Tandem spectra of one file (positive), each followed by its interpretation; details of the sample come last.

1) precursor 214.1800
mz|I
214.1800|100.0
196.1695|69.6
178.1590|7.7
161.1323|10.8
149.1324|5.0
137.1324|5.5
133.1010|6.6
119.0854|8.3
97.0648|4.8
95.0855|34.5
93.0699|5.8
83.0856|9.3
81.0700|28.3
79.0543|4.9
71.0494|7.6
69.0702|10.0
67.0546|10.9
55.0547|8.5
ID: Likely formula C12H23NO2 ([M+H]+, ion C12H24NO2+). Retention 185 s.
Peaks:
  m/z 55.0547 C4H7+
  m/z 67.0546 C5H7+
  m/z 69.0702 C5H9+
  m/z 71.0494 C4H7O+
  m/z 79.0543 C6H7+
  m/z 81.0700 C6H9+
  m/z 83.0856 C6H11+
  m/z 93.0699 C7H9+
  m/z 95.0855 C7H11+
  m/z 97.0648 C6H9O+
  m/z 119.0854 C9H11+
  m/z 133.1010 C10H13+
  m/z 137.1324 C10H17+
  m/z 149.1324 C11H17+
  m/z 161.1323 C12H17+
  m/z 178.1590 C12H20N+
  m/z 196.1695 C12H22NO+
  m/z 214.1800 C12H24NO2+ (precursor)

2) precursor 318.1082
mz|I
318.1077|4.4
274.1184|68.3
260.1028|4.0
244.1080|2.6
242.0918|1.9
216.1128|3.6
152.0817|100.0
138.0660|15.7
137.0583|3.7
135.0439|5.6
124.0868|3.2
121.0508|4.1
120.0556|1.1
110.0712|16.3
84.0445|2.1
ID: Tentative composition C15H16N3O5+. This ion alone may not settle the call. Retention 186 s.
Peaks:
  m/z 110.0712 C5H8N3+
  m/z 135.0439 C8H7O2+
  m/z 138.0660 C6H8N3O+
  m/z 152.0817 C7H10N3O+
  m/z 274.1184 C14H16N3O3+
  m/z 318.1077 C15H16N3O5+ (precursor)

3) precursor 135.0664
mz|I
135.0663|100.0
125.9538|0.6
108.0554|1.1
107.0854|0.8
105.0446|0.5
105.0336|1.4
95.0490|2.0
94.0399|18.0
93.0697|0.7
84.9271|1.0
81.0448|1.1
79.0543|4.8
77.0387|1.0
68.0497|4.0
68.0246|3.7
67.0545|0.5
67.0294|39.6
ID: The ion is C6H7N4+. Retention 188 s.
Peaks:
  m/z 67.0294 C3H3N2+
  m/z 68.0497 C4H6N+
  m/z 94.0399 C4H4N3+
  m/z 135.0663 C6H7N4+ (precursor)

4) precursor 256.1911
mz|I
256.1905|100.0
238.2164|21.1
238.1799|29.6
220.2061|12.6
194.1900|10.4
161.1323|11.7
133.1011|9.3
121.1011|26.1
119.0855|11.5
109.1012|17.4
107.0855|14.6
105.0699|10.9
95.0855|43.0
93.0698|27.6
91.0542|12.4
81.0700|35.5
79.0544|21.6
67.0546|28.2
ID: The ion is C14H26NO3+. Retention 188 s.
Peaks:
  m/z 67.0546 C5H7+
  m/z 79.0544 C6H7+
  m/z 81.0700 C6H9+
  m/z 91.0542 C7H7+
  m/z 93.0698 C7H9+
  m/z 95.0855 C7H11+
  m/z 105.0699 C8H9+
  m/z 107.0855 C8H11+
  m/z 109.1012 C8H13+
  m/z 119.0855 C9H11+
  m/z 121.1011 C9H13+
  m/z 133.1011 C10H13+
  m/z 161.1323 C12H17+
  m/z 194.1900 C13H24N+
  m/z 238.1799 C14H24NO2+
  m/z 256.1905 C14H26NO3+ (precursor)

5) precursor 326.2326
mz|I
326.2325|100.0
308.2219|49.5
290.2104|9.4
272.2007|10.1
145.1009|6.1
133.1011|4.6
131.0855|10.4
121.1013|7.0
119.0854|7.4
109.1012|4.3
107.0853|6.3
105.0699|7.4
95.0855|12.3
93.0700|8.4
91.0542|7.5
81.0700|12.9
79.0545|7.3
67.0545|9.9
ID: Tentative composition C18H32NO4+. Retention 190 s.
Peaks:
  m/z 67.0545 C5H7+
  m/z 79.0545 C6H7+
  m/z 81.0700 C6H9+
  m/z 91.0542 C7H7+
  m/z 93.0700 C7H9+
  m/z 95.0855 C7H11+
  m/z 105.0699 C8H9+
  m/z 107.0853 C8H11+
  m/z 109.1012 C8H13+
  m/z 119.0854 C9H11+
  m/z 121.1013 C9H13+
  m/z 131.0855 C10H11+
  m/z 133.1011 C10H13+
  m/z 145.1009 C11H13+
  m/z 272.2007 C18H26NO+
  m/z 290.2104 C18H28NO2+
  m/z 308.2219 C18H30NO3+
  m/z 326.2325 C18H32NO4+ (precursor)

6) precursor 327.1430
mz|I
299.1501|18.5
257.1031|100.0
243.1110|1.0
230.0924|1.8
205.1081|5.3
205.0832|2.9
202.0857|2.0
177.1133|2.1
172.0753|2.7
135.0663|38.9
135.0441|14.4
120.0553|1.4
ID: Unassigned. Retention 191 s.

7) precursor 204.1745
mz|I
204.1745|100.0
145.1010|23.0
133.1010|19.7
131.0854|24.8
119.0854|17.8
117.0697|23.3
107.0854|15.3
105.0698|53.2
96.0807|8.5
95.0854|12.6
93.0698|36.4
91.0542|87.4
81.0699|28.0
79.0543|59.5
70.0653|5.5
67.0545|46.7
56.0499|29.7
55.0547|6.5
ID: The ion is C14H22N+. Retention 195 s.
Peaks:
  m/z 55.0547 C4H7+
  m/z 56.0499 C3H6N+
  m/z 67.0545 C5H7+
  m/z 70.0653 C4H8N+
  m/z 79.0543 C6H7+
  m/z 81.0699 C6H9+
  m/z 91.0542 C7H7+
  m/z 93.0698 C7H9+
  m/z 95.0854 C7H11+
  m/z 96.0807 C6H10N+
  m/z 105.0698 C8H9+
  m/z 107.0854 C8H11+
  m/z 117.0697 C9H9+
  m/z 119.0854 C9H11+
  m/z 131.0854 C10H11+
  m/z 133.1010 C10H13+
  m/z 145.1010 C11H13+
  m/z 204.1745 C14H22N+ (precursor)

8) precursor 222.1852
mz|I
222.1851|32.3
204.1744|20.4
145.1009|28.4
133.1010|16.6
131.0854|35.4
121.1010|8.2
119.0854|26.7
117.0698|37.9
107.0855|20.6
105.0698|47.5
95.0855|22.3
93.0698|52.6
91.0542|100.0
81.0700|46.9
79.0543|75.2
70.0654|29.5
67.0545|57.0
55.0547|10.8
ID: The ion is C14H24NO+. Retention 196 s.
Peaks:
  m/z 55.0547 C4H7+
  m/z 67.0545 C5H7+
  m/z 70.0654 C4H8N+
  m/z 79.0543 C6H7+
  m/z 81.0700 C6H9+
  m/z 91.0542 C7H7+
  m/z 93.0698 C7H9+
  m/z 95.0855 C7H11+
  m/z 105.0698 C8H9+
  m/z 107.0855 C8H11+
  m/z 117.0698 C9H9+
  m/z 119.0854 C9H11+
  m/z 121.1010 C9H13+
  m/z 133.1010 C10H13+
  m/z 145.1009 C11H13+
  m/z 204.1744 C14H22N+
  m/z 222.1851 C14H24NO+ (precursor)

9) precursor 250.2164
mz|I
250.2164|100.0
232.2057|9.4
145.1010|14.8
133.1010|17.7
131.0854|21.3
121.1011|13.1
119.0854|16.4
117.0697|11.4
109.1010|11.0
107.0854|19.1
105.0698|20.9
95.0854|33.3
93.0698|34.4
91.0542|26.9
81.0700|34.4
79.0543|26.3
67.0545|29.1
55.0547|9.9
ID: The ion is C16H28NO+. Retention 196 s.
Peaks:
  m/z 55.0547 C4H7+
  m/z 67.0545 C5H7+
  m/z 79.0543 C6H7+
  m/z 81.0700 C6H9+
  m/z 91.0542 C7H7+
  m/z 93.0698 C7H9+
  m/z 95.0854 C7H11+
  m/z 105.0698 C8H9+
  m/z 107.0854 C8H11+
  m/z 109.1010 C8H13+
  m/z 117.0697 C9H9+
  m/z 119.0854 C9H11+
  m/z 121.1011 C9H13+
  m/z 131.0854 C10H11+
  m/z 133.1010 C10H13+
  m/z 232.2057 C16H26N+
  m/z 250.2164 C16H28NO+ (precursor)

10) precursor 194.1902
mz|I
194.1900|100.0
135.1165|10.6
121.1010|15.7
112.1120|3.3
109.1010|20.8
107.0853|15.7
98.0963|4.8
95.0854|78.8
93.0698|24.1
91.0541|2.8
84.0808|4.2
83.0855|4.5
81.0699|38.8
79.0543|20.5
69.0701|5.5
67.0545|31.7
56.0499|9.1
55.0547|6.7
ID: The ion is C13H24N+. Retention 197 s.
Peaks:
  m/z 55.0547 C4H7+
  m/z 56.0499 C3H6N+
  m/z 67.0545 C5H7+
  m/z 69.0701 C5H9+
  m/z 79.0543 C6H7+
  m/z 81.0699 C6H9+
  m/z 83.0855 C6H11+
  m/z 84.0808 C5H10N+
  m/z 93.0698 C7H9+
  m/z 95.0854 C7H11+
  m/z 98.0963 C6H12N+
  m/z 107.0853 C8H11+
  m/z 109.1010 C8H13+
  m/z 112.1120 C7H14N+
  m/z 121.1010 C9H13+
  m/z 135.1165 C10H15+
  m/z 194.1900 C13H24N+ (precursor)

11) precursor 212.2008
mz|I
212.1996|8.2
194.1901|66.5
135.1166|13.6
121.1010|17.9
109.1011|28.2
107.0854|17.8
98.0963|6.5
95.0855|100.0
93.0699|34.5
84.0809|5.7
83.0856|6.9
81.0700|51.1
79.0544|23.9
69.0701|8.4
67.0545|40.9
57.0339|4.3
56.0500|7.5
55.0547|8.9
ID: Likely formula C13H25NO ([M+H]+, ion C13H26NO+). Retention 197 s.
Peaks:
  m/z 55.0547 C4H7+
  m/z 56.0500 C3H6N+
  m/z 57.0339 C3H5O+
  m/z 67.0545 C5H7+
  m/z 69.0701 C5H9+
  m/z 79.0544 C6H7+
  m/z 81.0700 C6H9+
  m/z 83.0856 C6H11+
  m/z 84.0809 C5H10N+
  m/z 93.0699 C7H9+
  m/z 95.0855 C7H11+
  m/z 98.0963 C6H12N+
  m/z 107.0854 C8H11+
  m/z 109.1011 C8H13+
  m/z 135.1166 C10H15+
  m/z 194.1901 C13H24N+
  m/z 212.1996 C13H26NO+ (precursor)

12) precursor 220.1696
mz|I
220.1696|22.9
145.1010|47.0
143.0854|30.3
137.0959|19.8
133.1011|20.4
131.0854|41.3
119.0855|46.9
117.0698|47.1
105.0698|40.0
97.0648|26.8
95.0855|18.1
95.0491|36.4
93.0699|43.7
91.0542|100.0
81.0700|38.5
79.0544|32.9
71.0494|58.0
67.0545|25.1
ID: The ion is C14H22NO+. Retention 197 s.
Peaks:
  m/z 67.0545 C5H7+
  m/z 71.0494 C4H7O+
  m/z 79.0544 C6H7+
  m/z 81.0700 C6H9+
  m/z 91.0542 C7H7+
  m/z 93.0699 C7H9+
  m/z 95.0491 C6H7O+
  m/z 95.0855 C7H11+
  m/z 97.0648 C6H9O+
  m/z 105.0698 C8H9+
  m/z 117.0698 C9H9+
  m/z 119.0855 C9H11+
  m/z 131.0854 C10H11+
  m/z 133.1011 C10H13+
  m/z 137.0959 C9H13O+
  m/z 143.0854 C11H11+
  m/z 145.1010 C11H13+
  m/z 220.1696 C14H22NO+ (precursor)

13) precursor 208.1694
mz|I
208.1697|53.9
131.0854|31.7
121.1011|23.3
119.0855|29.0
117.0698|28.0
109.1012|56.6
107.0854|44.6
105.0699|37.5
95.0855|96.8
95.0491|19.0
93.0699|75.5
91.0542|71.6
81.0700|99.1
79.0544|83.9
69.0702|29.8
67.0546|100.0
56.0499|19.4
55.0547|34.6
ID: The ion is C13H22NO+. Retention 198 s.
Peaks:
  m/z 55.0547 C4H7+
  m/z 56.0499 C3H6N+
  m/z 67.0546 C5H7+
  m/z 69.0702 C5H9+
  m/z 79.0544 C6H7+
  m/z 81.0700 C6H9+
  m/z 91.0542 C7H7+
  m/z 93.0699 C7H9+
  m/z 95.0491 C6H7O+
  m/z 95.0855 C7H11+
  m/z 105.0699 C8H9+
  m/z 107.0854 C8H11+
  m/z 109.1012 C8H13+
  m/z 119.0855 C9H11+
  m/z 121.1011 C9H13+
  m/z 131.0854 C10H11+
  m/z 208.1697 C13H22NO+ (precursor)

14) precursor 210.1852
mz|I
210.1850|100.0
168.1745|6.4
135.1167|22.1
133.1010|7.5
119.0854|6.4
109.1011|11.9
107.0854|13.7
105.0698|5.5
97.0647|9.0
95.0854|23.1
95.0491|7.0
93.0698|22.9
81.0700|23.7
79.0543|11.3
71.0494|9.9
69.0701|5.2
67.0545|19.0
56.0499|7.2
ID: Likely formula C13H23NO ([M+H]+, ion C13H24NO+). Retention 199 s.
Peaks:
  m/z 56.0499 C3H6N+
  m/z 67.0545 C5H7+
  m/z 69.0701 C5H9+
  m/z 71.0494 C4H7O+
  m/z 79.0543 C6H7+
  m/z 81.0700 C6H9+
  m/z 93.0698 C7H9+
  m/z 95.0491 C6H7O+
  m/z 95.0854 C7H11+
  m/z 97.0647 C6H9O+
  m/z 105.0698 C8H9+
  m/z 107.0854 C8H11+
  m/z 109.1011 C8H13+
  m/z 133.1010 C10H13+
  m/z 135.1167 C10H15+
  m/z 168.1745 C11H22N+
  m/z 210.1850 C13H24NO+ (precursor)

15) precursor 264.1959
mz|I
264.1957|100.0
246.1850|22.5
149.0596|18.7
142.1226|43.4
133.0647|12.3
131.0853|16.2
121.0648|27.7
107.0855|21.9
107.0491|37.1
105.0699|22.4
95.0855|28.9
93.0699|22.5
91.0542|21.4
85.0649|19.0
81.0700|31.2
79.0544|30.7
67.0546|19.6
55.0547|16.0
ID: The ion is C16H26NO2+. Retention 200 s.
Peaks:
  m/z 55.0547 C4H7+
  m/z 67.0546 C5H7+
  m/z 79.0544 C6H7+
  m/z 81.0700 C6H9+
  m/z 85.0649 C5H9O+
  m/z 91.0542 C7H7+
  m/z 93.0699 C7H9+
  m/z 95.0855 C7H11+
  m/z 105.0699 C8H9+
  m/z 107.0491 C7H7O+
  m/z 107.0855 C8H11+
  m/z 121.0648 C8H9O+
  m/z 131.0853 C10H11+
  m/z 133.0647 C9H9O+
  m/z 142.1226 C8H16NO+
  m/z 149.0596 C9H9O2+
  m/z 246.1850 C16H24NO+
  m/z 264.1957 C16H26NO2+ (precursor)

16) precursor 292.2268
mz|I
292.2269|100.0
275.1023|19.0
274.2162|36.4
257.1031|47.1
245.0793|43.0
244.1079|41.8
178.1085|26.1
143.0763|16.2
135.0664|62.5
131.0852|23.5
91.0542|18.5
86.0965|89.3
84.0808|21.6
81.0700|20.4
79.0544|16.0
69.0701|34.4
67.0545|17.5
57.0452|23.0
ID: The ion is C18H30NO2+. Retention 200 s.
Peaks:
  m/z 67.0545 C5H7+
  m/z 69.0701 C5H9+
  m/z 79.0544 C6H7+
  m/z 81.0700 C6H9+
  m/z 84.0808 C5H10N+
  m/z 86.0965 C5H12N+
  m/z 91.0542 C7H7+
  m/z 131.0852 C10H11+
  m/z 274.2162 C18H28NO+
  m/z 292.2269 C18H30NO2+ (precursor)

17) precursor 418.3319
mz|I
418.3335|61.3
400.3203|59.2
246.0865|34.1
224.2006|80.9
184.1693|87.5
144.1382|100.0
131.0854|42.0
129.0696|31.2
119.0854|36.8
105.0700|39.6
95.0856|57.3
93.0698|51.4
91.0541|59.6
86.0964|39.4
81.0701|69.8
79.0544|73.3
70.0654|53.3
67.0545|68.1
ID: The ion is C26H44NO3+. Retention 201 s.
Peaks:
  m/z 67.0545 C5H7+
  m/z 70.0654 C4H8N+
  m/z 79.0544 C6H7+
  m/z 81.0701 C6H9+
  m/z 86.0964 C5H12N+
  m/z 91.0541 C7H7+
  m/z 93.0698 C7H9+
  m/z 95.0856 C7H11+
  m/z 105.0700 C8H9+
  m/z 119.0854 C9H11+
  m/z 129.0696 C10H9+
  m/z 131.0854 C10H11+
  m/z 144.1382 C8H18NO+
  m/z 184.1693 C11H22NO+
  m/z 224.2006 C14H26NO+
  m/z 400.3203 C26H42NO2+
  m/z 418.3335 C26H44NO3+ (precursor)

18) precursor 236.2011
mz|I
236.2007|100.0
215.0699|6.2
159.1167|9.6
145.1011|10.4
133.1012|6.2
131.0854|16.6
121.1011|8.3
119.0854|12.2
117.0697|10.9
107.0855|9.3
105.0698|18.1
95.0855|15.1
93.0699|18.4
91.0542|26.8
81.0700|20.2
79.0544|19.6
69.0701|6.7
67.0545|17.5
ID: The ion is C15H26NO+. Retention 201 s.
Peaks:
  m/z 67.0545 C5H7+
  m/z 69.0701 C5H9+
  m/z 79.0544 C6H7+
  m/z 81.0700 C6H9+
  m/z 91.0542 C7H7+
  m/z 93.0699 C7H9+
  m/z 95.0855 C7H11+
  m/z 105.0698 C8H9+
  m/z 107.0855 C8H11+
  m/z 117.0697 C9H9+
  m/z 119.0854 C9H11+
  m/z 121.1011 C9H13+
  m/z 133.1012 C10H13+
  m/z 159.1167 C12H15+
  m/z 236.2007 C15H26NO+ (precursor)

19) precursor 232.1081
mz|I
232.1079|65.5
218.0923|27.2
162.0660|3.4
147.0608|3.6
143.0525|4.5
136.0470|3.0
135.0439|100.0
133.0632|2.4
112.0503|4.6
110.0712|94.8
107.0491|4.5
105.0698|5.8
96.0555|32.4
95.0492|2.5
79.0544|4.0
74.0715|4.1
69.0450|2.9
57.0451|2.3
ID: The ion is C12H14N3O2+. Retention 202 s.
Peaks:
  m/z 96.0555 C4H6N3+
  m/z 105.0698 C8H9+
  m/z 107.0491 C7H7O+
  m/z 110.0712 C5H8N3+
  m/z 112.0503 C4H6N3O+
  m/z 135.0439 C8H7O2+
  m/z 218.0923 C11H12N3O2+
  m/z 232.1079 C12H14N3O2+ (precursor)

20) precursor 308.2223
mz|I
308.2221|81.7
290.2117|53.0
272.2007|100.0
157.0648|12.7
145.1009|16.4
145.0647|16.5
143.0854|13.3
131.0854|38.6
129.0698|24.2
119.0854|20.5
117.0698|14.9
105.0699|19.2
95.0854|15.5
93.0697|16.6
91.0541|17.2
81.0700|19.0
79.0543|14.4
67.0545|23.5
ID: The ion is C18H30NO3+. Retention 203 s.
Peaks:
  m/z 67.0545 C5H7+
  m/z 79.0543 C6H7+
  m/z 81.0700 C6H9+
  m/z 91.0541 C7H7+
  m/z 93.0697 C7H9+
  m/z 95.0854 C7H11+
  m/z 105.0699 C8H9+
  m/z 117.0698 C9H9+
  m/z 119.0854 C9H11+
  m/z 129.0698 C10H9+
  m/z 131.0854 C10H11+
  m/z 143.0854 C11H11+
  m/z 145.0647 C10H9O+
  m/z 145.1009 C11H13+
  m/z 157.0648 C11H9O+
  m/z 272.2007 C18H26NO+
  m/z 290.2117 C18H28NO2+
  m/z 308.2221 C18H30NO3+ (precursor)

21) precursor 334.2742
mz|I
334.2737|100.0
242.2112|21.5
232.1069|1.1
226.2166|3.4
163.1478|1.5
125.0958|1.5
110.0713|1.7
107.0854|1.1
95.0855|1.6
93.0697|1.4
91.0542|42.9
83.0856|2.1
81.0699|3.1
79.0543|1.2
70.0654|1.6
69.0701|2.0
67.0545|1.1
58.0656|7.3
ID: Likely formula C21H36NO2 ([M]+, ion C21H36NO2+). Retention 204 s.
Peaks:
  m/z 58.0656 C3H8N+
  m/z 69.0701 C5H9+
  m/z 81.0699 C6H9+
  m/z 83.0856 C6H11+
  m/z 91.0542 C7H7+
  m/z 226.2166 C14H28NO+
  m/z 242.2112 C14H28NO2+
  m/z 334.2737 C21H36NO2+ (precursor)
Structure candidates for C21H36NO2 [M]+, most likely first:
  C[N+](C)(CCCCCCCCCCCC(=O)O)Cc1ccccc1 (in silico) (0.23)
  none of these (0.77)

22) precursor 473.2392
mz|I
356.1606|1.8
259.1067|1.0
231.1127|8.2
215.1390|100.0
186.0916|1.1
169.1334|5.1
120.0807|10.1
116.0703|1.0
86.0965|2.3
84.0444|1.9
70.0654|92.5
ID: The ion is C24H33N4O6+. Class: Polypeptides. Retention 205 s.
Peaks:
  m/z 70.0654 C4H8N+
  m/z 120.0807 C8H10N+
  m/z 169.1334 C9H17N2O+
  m/z 215.1390 C10H19N2O3+
  m/z 231.1127 C13H15N2O2+

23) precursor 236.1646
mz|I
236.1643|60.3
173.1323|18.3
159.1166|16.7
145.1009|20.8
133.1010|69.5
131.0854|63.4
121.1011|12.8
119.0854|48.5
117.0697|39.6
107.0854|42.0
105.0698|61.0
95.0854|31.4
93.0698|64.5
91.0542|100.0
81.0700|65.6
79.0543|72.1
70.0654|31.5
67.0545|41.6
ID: The ion is C14H22NO2+. Retention 206 s.
Peaks:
  m/z 67.0545 C5H7+
  m/z 70.0654 C4H8N+
  m/z 79.0543 C6H7+
  m/z 81.0700 C6H9+
  m/z 91.0542 C7H7+
  m/z 93.0698 C7H9+
  m/z 95.0854 C7H11+
  m/z 105.0698 C8H9+
  m/z 107.0854 C8H11+
  m/z 117.0697 C9H9+
  m/z 119.0854 C9H11+
  m/z 121.1011 C9H13+
  m/z 131.0854 C10H11+
  m/z 133.1010 C10H13+
  m/z 145.1009 C11H13+
  m/z 159.1166 C12H15+
  m/z 173.1323 C13H17+
  m/z 236.1643 C14H22NO2+ (precursor)

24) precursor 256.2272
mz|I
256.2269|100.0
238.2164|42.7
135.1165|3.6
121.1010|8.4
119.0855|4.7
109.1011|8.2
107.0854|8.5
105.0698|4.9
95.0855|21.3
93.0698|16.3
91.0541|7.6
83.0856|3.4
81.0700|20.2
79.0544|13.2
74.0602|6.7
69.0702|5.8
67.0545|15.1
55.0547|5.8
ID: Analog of SPB 17:1;O2; mass difference -30.0470, -C2H6. (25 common, 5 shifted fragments) That gives C15H29NO2 ([M+H]+). The formula is firmer than the structure. Retention 206 s.
Peaks:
  m/z 55.0547 C4H7+
  m/z 67.0545 C5H7+
  m/z 69.0702 C5H9+
  m/z 74.0602 C3H8NO+
  m/z 79.0544 C6H7+
  m/z 81.0700 C6H9+
  m/z 83.0856 C6H11+
  m/z 91.0541 C7H7+
  m/z 93.0698 C7H9+
  m/z 95.0855 C7H11+
  m/z 105.0698 C8H9+
  m/z 107.0854 C8H11+
  m/z 109.1011 C8H13+
  m/z 119.0855 C9H11+
  m/z 121.1010 C9H13+
  m/z 135.1165 C10H15+
  m/z 238.2164 C15H28NO+
  m/z 256.2269 C15H30NO2+ (precursor)

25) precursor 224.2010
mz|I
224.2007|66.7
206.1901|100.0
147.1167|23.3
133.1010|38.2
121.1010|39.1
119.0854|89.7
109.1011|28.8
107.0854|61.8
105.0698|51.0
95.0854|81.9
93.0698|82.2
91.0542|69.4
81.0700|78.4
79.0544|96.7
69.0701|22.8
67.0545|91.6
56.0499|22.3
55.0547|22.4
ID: The ion is C14H26NO+. Retention 208 s.
Peaks:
  m/z 55.0547 C4H7+
  m/z 56.0499 C3H6N+
  m/z 67.0545 C5H7+
  m/z 69.0701 C5H9+
  m/z 79.0544 C6H7+
  m/z 81.0700 C6H9+
  m/z 91.0542 C7H7+
  m/z 93.0698 C7H9+
  m/z 95.0854 C7H11+
  m/z 105.0698 C8H9+
  m/z 107.0854 C8H11+
  m/z 109.1011 C8H13+
  m/z 119.0854 C9H11+
  m/z 121.1010 C9H13+
  m/z 147.1167 C11H15+
  m/z 206.1901 C14H24N+
  m/z 224.2007 C14H26NO+ (precursor)

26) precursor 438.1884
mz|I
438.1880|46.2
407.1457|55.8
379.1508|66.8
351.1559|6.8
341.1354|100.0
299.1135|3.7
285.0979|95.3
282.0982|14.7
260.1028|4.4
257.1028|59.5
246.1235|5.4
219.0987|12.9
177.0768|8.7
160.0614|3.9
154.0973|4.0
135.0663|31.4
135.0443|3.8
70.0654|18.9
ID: Likely formula C21H23N7O4 ([M+H]+, ion C21H24N7O4+). Retention 209 s.
Peaks:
  m/z 70.0654 C4H8N+
  m/z 135.0663 C6H7N4+
  m/z 154.0973 C7H12N3O+
  m/z 177.0768 C8H9N4O+
  m/z 219.0987 C9H11N6O+
  m/z 246.1235 C13H16N3O2+
  m/z 257.1028 C13H13N4O2+
  m/z 260.1028 C13H14N3O3+
  m/z 282.0982 C14H12N5O2+
  m/z 285.0979 C14H13N4O3+
  m/z 341.1354 C16H17N6O3+
  m/z 351.1559 C18H19N6O2+
  m/z 379.1508 C19H19N6O3+
  m/z 407.1457 C20H19N6O4+
  m/z 438.1880 C21H24N7O4+ (precursor)

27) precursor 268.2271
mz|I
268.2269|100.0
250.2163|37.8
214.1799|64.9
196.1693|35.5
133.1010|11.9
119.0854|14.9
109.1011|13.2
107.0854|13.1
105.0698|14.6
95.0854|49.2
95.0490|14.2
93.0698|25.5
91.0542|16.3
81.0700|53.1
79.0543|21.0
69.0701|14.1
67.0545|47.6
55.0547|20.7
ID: The ion is C16H30NO2+. Retention 210 s.
Peaks:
  m/z 55.0547 C4H7+
  m/z 67.0545 C5H7+
  m/z 69.0701 C5H9+
  m/z 79.0543 C6H7+
  m/z 81.0700 C6H9+
  m/z 91.0542 C7H7+
  m/z 93.0698 C7H9+
  m/z 95.0490 C6H7O+
  m/z 95.0854 C7H11+
  m/z 105.0698 C8H9+
  m/z 107.0854 C8H11+
  m/z 109.1011 C8H13+
  m/z 119.0854 C9H11+
  m/z 133.1010 C10H13+
  m/z 196.1693 C12H22NO+
  m/z 214.1799 C12H24NO2+
  m/z 250.2163 C16H28NO+
  m/z 268.2269 C16H30NO2+ (precursor)

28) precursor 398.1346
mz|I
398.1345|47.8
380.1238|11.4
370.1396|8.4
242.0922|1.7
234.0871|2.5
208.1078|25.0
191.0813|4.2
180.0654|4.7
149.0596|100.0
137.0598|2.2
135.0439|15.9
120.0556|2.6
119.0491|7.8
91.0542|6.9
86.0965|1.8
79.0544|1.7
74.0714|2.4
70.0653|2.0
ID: Tentative composition C20H20N3O6+. Retention 212 s.
Peaks:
  m/z 91.0542 C7H7+
  m/z 119.0491 C8H7O+
  m/z 135.0439 C8H7O2+
  m/z 149.0596 C9H9O2+
  m/z 180.0654 C9H10NO3+
  m/z 191.0813 C10H11N2O2+
  m/z 208.1078 C10H14N3O2+
  m/z 370.1396 C19H20N3O5+
  m/z 380.1238 C20H18N3O5+
  m/z 398.1345 C20H20N3O6+ (precursor)

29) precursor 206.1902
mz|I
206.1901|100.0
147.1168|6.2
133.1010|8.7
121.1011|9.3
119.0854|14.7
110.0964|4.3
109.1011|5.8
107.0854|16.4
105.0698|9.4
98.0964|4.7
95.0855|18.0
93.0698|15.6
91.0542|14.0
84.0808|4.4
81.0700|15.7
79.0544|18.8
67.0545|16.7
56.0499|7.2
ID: The ion is C14H24N+. Retention 213 s.
Peaks:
  m/z 56.0499 C3H6N+
  m/z 67.0545 C5H7+
  m/z 79.0544 C6H7+
  m/z 81.0700 C6H9+
  m/z 84.0808 C5H10N+
  m/z 91.0542 C7H7+
  m/z 93.0698 C7H9+
  m/z 95.0855 C7H11+
  m/z 98.0964 C6H12N+
  m/z 105.0698 C8H9+
  m/z 107.0854 C8H11+
  m/z 109.1011 C8H13+
  m/z 110.0964 C7H12N+
  m/z 119.0854 C9H11+
  m/z 121.1011 C9H13+
  m/z 133.1010 C10H13+
  m/z 147.1168 C11H15+
  m/z 206.1901 C14H24N+ (precursor)

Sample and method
Source given for the study: environmental samples
MS platform: Q Exactive
Method: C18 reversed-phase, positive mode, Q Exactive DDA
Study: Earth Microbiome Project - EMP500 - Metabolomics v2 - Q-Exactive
